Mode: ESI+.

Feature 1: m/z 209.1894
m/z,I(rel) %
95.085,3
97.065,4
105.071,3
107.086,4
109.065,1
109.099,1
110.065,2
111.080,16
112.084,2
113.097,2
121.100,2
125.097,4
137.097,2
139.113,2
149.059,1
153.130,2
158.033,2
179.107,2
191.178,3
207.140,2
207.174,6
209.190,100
Composition C14H25O+; not identified further. Estimated probability 0.99. Retention time: 7.9 min.

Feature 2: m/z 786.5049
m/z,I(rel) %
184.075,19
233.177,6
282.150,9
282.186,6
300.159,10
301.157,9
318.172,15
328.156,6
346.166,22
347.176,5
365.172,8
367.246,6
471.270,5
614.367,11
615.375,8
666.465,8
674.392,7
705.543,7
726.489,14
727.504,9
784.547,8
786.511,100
The ion is best explained as C45H73NO8P+. Retention time: 11.0 min.

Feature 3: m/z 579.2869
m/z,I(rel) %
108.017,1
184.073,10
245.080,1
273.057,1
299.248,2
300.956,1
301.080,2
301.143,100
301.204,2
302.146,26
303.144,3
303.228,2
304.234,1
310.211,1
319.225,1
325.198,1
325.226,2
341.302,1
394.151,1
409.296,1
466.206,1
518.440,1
Composition C32H44NaO8+; not identified further. Estimated probability 0.91. Retention time: 7.9 min.
Chance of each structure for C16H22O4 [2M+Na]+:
Dibutyl phthalate, CCCCOC(=O)c1ccccc1C(=O)OCCCC (0.30)
Diisobutyl phthalate, CC(C)COC(=O)c1ccccc1C(=O)OCC(C)C (0.14)
none of these (0.56)

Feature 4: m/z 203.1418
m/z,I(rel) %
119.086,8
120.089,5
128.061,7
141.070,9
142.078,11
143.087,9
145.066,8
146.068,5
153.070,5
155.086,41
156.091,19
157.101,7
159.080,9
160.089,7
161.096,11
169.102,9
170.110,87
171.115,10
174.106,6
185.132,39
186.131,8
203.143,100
Composition C14H19O+; not identified further. Estimated probability 1.00. Retention time: 7.5 min.

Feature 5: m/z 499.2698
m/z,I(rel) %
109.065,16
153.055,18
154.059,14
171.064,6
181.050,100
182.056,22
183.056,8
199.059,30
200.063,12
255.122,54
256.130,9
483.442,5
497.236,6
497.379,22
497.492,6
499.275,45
Unassigned. Retention time: 11.1 min.

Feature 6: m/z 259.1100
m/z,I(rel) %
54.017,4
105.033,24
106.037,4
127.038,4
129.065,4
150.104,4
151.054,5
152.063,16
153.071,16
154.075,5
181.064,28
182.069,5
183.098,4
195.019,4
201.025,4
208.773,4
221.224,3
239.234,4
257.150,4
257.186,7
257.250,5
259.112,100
Likely formula C19H14O ([M+H]+, ion C19H15O+). Class: Benzene and substituted derivatives. Estimated probability 0.92. Retention time: 7.9 min.
Chance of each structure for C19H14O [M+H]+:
O=C(c1ccccc1)c1ccc(-c2ccccc2)cc1 (0.42)
O=C(c1ccccc1)c1ccc2c3c(cccc13)CC2 (0.03)
none of these (0.55)

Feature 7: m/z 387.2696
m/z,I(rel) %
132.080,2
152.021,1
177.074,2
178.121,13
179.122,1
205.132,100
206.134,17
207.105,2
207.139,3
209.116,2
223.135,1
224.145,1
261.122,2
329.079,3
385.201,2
Composition C20H36N4NaO2+; not identified further. Estimated probability 0.98. Retention time: 4.2 min.

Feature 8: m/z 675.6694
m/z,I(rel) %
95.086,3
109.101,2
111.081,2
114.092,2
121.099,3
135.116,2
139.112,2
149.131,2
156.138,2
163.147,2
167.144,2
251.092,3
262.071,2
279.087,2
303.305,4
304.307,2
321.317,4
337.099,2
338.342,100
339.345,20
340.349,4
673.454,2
Composition C44H87N2O2+; not identified further. Class: Fatty Acyls. Estimated probability 0.99. Retention time: 10.6 min.

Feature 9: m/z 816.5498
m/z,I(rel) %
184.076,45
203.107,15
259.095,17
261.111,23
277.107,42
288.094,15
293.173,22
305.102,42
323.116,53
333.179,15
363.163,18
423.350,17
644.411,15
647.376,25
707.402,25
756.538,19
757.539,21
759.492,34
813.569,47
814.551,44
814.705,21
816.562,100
Level 4: C47H79NO8P+. Retention time: 11.4 min.

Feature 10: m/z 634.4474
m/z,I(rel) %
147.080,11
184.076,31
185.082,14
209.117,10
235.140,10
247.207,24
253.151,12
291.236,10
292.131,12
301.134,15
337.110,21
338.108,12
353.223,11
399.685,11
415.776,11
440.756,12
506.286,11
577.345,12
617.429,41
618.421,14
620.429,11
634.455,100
[M+H]+ of PC 25:1, C33H64NO8P (rule-based lipid annotation). Retention time: 8.0 min.

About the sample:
Organism: Tunicata
Mass spectrometer: Bruker Maxis qTOF
Study design: Extracts of South African tunicates were profiled by LC-MS/MS for molecular networking. The runs are individual collected specimens with no designed comparison.
Preparation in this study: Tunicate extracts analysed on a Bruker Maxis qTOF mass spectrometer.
Method: Bruker Maxis qTOF
Material: tunicate extract
Setting: South Africa marine collection
Data set: South African Tunicate Collection
Keywords: Tunicates
